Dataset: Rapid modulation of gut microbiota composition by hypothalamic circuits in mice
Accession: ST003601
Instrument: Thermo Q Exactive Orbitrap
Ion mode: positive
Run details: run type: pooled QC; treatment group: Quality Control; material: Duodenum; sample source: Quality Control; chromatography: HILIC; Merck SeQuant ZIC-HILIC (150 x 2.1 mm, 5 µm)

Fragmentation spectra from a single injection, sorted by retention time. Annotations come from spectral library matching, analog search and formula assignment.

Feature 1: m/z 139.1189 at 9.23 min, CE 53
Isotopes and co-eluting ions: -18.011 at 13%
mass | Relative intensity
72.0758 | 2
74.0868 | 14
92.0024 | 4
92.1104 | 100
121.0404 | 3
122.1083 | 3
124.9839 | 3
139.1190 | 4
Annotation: Unknown.

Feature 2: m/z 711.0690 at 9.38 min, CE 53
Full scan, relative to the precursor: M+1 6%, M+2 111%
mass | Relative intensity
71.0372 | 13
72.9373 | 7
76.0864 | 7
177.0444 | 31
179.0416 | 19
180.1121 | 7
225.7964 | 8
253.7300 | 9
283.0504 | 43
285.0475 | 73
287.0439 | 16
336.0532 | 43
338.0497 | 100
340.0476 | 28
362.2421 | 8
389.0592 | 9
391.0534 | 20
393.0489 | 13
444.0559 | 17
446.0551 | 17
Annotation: Unknown.

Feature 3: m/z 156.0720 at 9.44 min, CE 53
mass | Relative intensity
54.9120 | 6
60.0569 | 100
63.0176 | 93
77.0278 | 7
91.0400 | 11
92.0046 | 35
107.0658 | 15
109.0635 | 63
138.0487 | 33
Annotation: No confident match or formula.

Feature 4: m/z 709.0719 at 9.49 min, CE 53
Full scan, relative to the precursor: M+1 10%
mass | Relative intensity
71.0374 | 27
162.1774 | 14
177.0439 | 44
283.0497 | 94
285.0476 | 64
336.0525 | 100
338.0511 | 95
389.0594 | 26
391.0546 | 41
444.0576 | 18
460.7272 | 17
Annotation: No confident match or formula.

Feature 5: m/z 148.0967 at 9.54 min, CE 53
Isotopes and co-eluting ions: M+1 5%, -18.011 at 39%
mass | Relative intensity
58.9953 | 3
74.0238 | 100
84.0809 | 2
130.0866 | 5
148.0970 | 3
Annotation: Ion formula C6H14NO3+; adduct and structure open. Likely class: Carboxylic acids and derivatives.
Annotated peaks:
  148.0970 = C6H14NO3+ precursor
  130.0866 = C6H12NO2+
  74.0238 = C2H4NO2+

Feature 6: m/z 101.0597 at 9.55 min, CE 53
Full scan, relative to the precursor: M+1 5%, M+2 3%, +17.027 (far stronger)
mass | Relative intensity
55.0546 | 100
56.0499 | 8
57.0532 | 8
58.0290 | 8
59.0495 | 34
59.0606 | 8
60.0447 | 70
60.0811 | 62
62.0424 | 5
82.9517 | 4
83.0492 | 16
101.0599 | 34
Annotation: C5H9O2+; most likely C5H8O2 as [M+H]+. No structure assigned.
Chance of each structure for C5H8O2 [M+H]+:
  5-valerolactone, O=C1CCCCO1, p=0.38
  4-pentenoic acid, C=CCCC(=O)O, p=0.12
  Gamma-Valerolactone, CC1CCC(=O)O1, p=0.07
  none of these, p=0.43
Annotated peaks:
  101.0599 = C5H9O2+ precursor
  83.0492 = C5H7O+
  59.0495 = C3H7O+
  55.0546 = C4H7+

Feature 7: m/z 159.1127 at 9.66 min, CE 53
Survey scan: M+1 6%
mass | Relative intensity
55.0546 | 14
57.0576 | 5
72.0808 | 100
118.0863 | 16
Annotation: C7H15N2O2+; most likely C7H14N2O2 as [M+H]+. No structure assigned. Likely class: Carboxylic acids and derivatives.
Chance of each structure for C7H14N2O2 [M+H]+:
  C=C(N)NC(C(=O)O)C(C)C (in silico), p=0.15
  none of these, p=0.85
Annotated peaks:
  118.0863 = C5H12NO2+
  72.0808 = C4H10N+
  55.0546 = C4H7+

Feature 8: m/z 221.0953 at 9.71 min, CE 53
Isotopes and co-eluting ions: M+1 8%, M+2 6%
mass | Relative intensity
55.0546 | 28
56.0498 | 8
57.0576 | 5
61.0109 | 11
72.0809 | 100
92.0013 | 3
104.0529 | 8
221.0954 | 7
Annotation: C8H17N2O3S+; most likely C8H16N2O3S as [M+H]+. No structure assigned. Likely class: Carboxylic acids and derivatives.
Chance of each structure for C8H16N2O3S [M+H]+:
  Val-Cys, CC(C)C(N)C(=O)NC(CS)C(=O)O, p=0.20
  none of these, p=0.80
Annotated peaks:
  221.0954 = C8H17N2O3S+ precursor
  104.0529 = C4H10NS+
  72.0809 = C4H10N+
  61.0109 = C2H5S+
  56.0498 = C3H6N+
  55.0546 = C4H7+

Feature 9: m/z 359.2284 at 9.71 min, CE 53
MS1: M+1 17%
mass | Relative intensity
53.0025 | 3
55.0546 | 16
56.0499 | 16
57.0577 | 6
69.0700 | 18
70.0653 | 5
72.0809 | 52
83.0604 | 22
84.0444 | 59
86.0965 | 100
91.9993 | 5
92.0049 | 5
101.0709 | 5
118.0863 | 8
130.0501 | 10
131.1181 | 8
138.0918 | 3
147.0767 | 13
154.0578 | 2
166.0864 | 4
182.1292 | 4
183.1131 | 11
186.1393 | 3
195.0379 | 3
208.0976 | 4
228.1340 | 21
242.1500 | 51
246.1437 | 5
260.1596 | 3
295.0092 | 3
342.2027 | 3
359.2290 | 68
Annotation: C16H31N4O5+; most likely C16H30N4O5 as [M+H]+. No structure assigned. Likely class: Carboxylic acids and derivatives.
Chance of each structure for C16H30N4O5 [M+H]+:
  Ile-Gln-Val, CCC(C)C(N)C(=O)NC(CCC(N)=O)C(=O)NC(C(=O)O)C(C)C, p=0.49
  none of these, p=0.51
Annotated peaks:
  359.2290 = C16H31N4O5+ precursor
  242.1500 = C11H20N3O3+
  228.1340 = C10H18N3O3+
  183.1131 = C9H15N2O2+
  182.1292 = C9H16N3O+
  166.0864 = C9H12NO2+
  147.0767 = C5H11N2O3+
  131.1181 = C6H15N2O+
  130.0501 = C5H8NO3+
  118.0863 = C5H12NO2+
  101.0709 = C4H9N2O+
  86.0965 = C5H12N+
  84.0444 = C4H6NO+
  83.0604 = C4H7N2+
  72.0809 = C4H10N+
  70.0653 = C4H8N+
  69.0700 = C5H9+
  56.0499 = C3H6N+
  55.0546 = C4H7+

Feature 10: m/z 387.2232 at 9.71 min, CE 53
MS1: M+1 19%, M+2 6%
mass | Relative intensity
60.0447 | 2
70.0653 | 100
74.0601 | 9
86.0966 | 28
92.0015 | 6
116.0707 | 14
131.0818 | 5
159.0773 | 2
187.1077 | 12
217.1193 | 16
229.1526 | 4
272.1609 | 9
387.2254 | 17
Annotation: C17H31N4O6+; most likely C17H30N4O6 as [M+H]+. No structure assigned. Likely class: Polypeptides.
Annotated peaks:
  387.2254 = C17H31N4O6+ precursor
  272.1609 = C12H22N3O4+
  217.1193 = C9H17N2O4+
  187.1077 = C8H15N2O3+
  131.0818 = C5H11N2O2+
  116.0707 = C5H10NO2+
  86.0966 = C5H12N+
  74.0601 = C3H8NO+
  70.0653 = C4H8N+

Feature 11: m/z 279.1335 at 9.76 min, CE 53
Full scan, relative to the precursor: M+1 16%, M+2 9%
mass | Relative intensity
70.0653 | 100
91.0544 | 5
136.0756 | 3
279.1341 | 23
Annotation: C14H19N2O4+; most likely C14H18N2O4 as [M+H]+. No structure assigned. Likely class: Carboxylic acids and derivatives.
Chance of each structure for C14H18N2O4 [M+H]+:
  prolyltyrosine, O=C(O)C(Cc1ccc(O)cc1)NC(=O)C1CCCN1, p=0.46
  none of these, p=0.54
Annotated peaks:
  279.1341 = C14H19N2O4+ precursor
  91.0544 = C7H7+
  70.0653 = C4H8N+

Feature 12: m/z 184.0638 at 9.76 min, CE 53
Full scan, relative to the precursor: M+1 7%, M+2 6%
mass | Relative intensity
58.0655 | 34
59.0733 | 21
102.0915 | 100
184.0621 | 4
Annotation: Ion formula C5H14NO4S+; adduct and structure open.
Chance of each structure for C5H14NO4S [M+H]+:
  (2-hydroxy-2-sulfoethyl)-trimethylazanium, C[N+](C)(C)CC(O)S(=O)(=O)O, p=0.46
  none of these, p=0.54
Annotated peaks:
  184.0621 = C5H14NO4S+ precursor
  102.0915 = C5H12NO+
  58.0655 = C3H8N+

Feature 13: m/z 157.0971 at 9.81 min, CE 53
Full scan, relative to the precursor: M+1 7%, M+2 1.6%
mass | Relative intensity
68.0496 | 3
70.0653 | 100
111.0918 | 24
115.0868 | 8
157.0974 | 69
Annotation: C7H13N2O2+; most likely C7H12N2O2 as [M+H]+. No structure assigned. Likely class: Carboxylic acids and derivatives.
Chance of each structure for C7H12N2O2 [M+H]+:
  4-Homoectoine, CC1=NCCCC(C(=O)O)N1, p=0.18
  none of these, p=0.82
Annotated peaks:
  157.0974 = C7H13N2O2+ precursor
  115.0868 = C5H11N2O+
  111.0918 = C6H11N2+
  70.0653 = C4H8N+

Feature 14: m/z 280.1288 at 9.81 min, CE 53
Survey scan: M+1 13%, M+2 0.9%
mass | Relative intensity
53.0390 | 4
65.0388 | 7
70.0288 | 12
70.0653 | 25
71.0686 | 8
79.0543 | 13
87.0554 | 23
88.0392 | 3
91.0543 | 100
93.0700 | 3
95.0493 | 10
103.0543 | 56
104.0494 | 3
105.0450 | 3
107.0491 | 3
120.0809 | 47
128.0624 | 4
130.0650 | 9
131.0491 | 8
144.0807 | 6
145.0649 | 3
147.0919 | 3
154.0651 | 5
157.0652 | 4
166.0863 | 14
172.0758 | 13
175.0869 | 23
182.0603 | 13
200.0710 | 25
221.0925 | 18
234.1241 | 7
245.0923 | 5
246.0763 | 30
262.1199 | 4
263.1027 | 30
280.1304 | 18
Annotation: C13H17N3O4, [M+H]+: asparaginyl-phenylalanine or an isomer (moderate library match). O=C(O)C(Cc1ccccc1)NC(=O)C(N)CC(N)=O. Belongs to Organic acids and derivatives > Carboxylic acids and derivatives.
Annotated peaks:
  280.1304 = C13H18N3O4+ precursor
  263.1027 = C13H15N2O4+
  245.0923 = C13H13N2O3+
  234.1241 = C12H16N3O2+
  221.0925 = C11H13N2O3+
  200.0710 = C12H10NO2+
  182.0603 = C12H8NO+
  175.0869 = C10H11N2O+
  172.0758 = C11H10NO+
  166.0863 = C9H12NO2+
  157.0652 = C11H9O+
  147.0919 = C9H11N2+
  131.0491 = C9H7O+
  130.0650 = C9H8N+
  120.0809 = C8H10N+
  107.0491 = C7H7O+
  103.0543 = C8H7+
  91.0543 = C7H7+
  87.0554 = C3H7N2O+
  70.0653 = C4H8N+
  70.0288 = C3H4NO+

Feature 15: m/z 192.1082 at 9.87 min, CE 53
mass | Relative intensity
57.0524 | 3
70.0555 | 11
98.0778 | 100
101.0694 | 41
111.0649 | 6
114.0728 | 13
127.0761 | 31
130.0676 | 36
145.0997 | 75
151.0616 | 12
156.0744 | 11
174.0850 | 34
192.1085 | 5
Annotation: No confident match or formula.

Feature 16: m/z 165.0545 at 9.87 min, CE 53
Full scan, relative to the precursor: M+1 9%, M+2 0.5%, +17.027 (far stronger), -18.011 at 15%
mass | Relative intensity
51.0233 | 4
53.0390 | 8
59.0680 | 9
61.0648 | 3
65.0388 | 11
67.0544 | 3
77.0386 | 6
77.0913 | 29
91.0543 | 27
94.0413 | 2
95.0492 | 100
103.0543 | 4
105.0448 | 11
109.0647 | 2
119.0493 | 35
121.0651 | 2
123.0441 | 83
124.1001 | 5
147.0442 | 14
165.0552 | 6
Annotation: Ion formula C9H9O3+; adduct and structure open.
Annotated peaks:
  165.0552 = C9H9O3+ precursor
  147.0442 = C9H7O2+
  123.0441 = C7H7O2+
  119.0493 = C8H7O+
  95.0492 = C6H7O+
  91.0543 = C7H7+
  77.0386 = C6H5+
  65.0388 = C5H5+
  53.0390 = C4H5+

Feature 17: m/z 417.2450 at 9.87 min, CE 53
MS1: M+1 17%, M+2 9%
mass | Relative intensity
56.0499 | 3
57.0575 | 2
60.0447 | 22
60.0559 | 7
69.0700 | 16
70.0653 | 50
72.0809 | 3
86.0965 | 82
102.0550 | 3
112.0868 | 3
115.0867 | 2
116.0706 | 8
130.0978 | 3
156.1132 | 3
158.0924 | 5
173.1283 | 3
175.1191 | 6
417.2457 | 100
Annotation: C17H33N6O6+; most likely C17H32N6O6 as [M+H]+. No structure assigned. Likely class: Polypeptides.
Annotated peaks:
  417.2457 = C17H33N6O6+ precursor
  175.1191 = C6H15N4O2+
  158.0924 = C6H12N3O2+
  116.0706 = C5H10NO2+
  86.0965 = C5H12N+
  70.0653 = C4H8N+
  69.0700 = C5H9+
  60.0447 = C2H6NO+

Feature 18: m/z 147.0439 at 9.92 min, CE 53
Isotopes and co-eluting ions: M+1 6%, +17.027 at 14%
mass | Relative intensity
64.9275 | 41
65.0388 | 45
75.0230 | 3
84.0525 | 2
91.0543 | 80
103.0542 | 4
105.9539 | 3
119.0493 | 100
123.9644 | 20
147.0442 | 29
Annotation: Ion formula C9H7O2+; adduct and structure open.
Annotated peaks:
  147.0442 = C9H7O2+ precursor
  119.0493 = C8H7O+
  103.0542 = C8H7+
  91.0543 = C7H7+
  65.0388 = C5H5+
